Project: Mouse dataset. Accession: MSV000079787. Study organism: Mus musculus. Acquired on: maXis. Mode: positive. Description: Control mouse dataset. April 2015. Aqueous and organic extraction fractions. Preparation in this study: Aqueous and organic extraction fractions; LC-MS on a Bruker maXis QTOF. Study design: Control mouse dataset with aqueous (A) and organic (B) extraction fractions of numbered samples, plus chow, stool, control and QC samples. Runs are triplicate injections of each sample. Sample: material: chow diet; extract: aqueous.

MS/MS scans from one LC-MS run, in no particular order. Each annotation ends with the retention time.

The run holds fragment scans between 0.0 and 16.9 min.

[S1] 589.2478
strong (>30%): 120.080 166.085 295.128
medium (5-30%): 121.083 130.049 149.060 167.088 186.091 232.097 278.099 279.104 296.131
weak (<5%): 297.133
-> Ion formula C28H37N4O10+; adduct and structure open. Likely class: Carboxylic acids and derivatives. Confidence 1.00. Retention time: 86 s.
Peak assignments: 120.080 C8H10N+; 149.060 C9H9O2+; 166.085 C9H12NO2+; 186.091 C12H12NO+; 232.097 C13H14NO3+; 295.128 C14H19N2O5+

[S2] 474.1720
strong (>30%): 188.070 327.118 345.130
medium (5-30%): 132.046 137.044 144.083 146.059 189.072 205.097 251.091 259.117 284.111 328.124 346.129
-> Ion C20H24N7O7+, likely [M+H]+ of C20H23N7O7; structure open. Likely class: Carboxylic acids and derivatives. Confidence 0.96. Retention time: 56 s.
Ranked candidates for C20H23N7O7 [M+H]+: Folinic acid, Nc1nc(=O)c2c([nH]1)NCC(CNc1ccc(C(=O)NC(CCC(=O)O)C(=O)O)cc1)N2C=O (0.49); CN1C(=O)c2nc(N)nc(=O)n2CC1CNc1ccc(C(=O)NC(CCC(=O)O)C(=O)O)cc1 (0.22); 10-Formyltetrahydrofolate, Nc1nc2c(c(=O)[nH]1)NC(CN(C=O)c1ccc(C(=O)NC(CCC(=O)O)C(=O)O)cc1)CN2 (0.08); Nc1nc(O)c2c(n1)NC(CNc1ccc(C(=O)NC(CCC(=O)O)C(=O)O)cc1)CN2C=O (0.07); something else (0.14)
Peak assignments: 137.044 C4H9O5+; 146.059 C9H8NO+; 188.070 C11H10NO2+; 205.097 C11H13N2O2+; 259.117 C12H19O6+; 345.130 C15H17N6O4+

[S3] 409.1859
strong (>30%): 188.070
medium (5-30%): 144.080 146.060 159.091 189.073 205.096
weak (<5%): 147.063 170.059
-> Ion formula C22H25N4O4+; adduct and structure open. Likely class: Indoles and derivatives. Confidence 0.99. Retention time: 55 s.
Ranked candidates for C11H12N2O2 [2M+H]+: Tryptophan, NC(Cc1c[nH]c2ccccc12)C(=O)O (0.30); something else (0.70)
Peak assignments: 144.080 C10H10N+; 146.060 C9H8NO+; 159.091 C10H11N2+; 188.070 C11H10NO2+; 205.096 C11H13N2O2+

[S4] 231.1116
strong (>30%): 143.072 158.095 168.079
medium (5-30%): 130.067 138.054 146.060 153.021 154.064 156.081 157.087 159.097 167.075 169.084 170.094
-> C13H14N2O2, [M+H]+: Tetrahydroharman-3-carboxylic acid or an isomer (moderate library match). CC1NC(C(=O)O)Cc2c1[nH]c1ccccc21. Compound class: Alkaloids and derivatives > Harmala alkaloids. Retention time: 125 s.
Peak assignments: 143.072 C10H9N+•; 146.060 C9H8NO+; 154.064 C11H8N+; 156.081 C11H10N+; 157.087 C11H11N+•; 158.095 C11H12N+; 168.079 C12H10N+

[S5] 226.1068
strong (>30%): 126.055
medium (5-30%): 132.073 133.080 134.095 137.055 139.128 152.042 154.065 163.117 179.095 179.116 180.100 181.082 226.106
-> Ion formula C11H16NO4+; adduct and structure open. Confidence 0.92. Retention time: 93 s.
Peak assignments: 126.055 C6H8NO2+; 154.065 C11H8N+; 180.100 C10H14NO2+; 226.106 C11H16NO4+ precursor
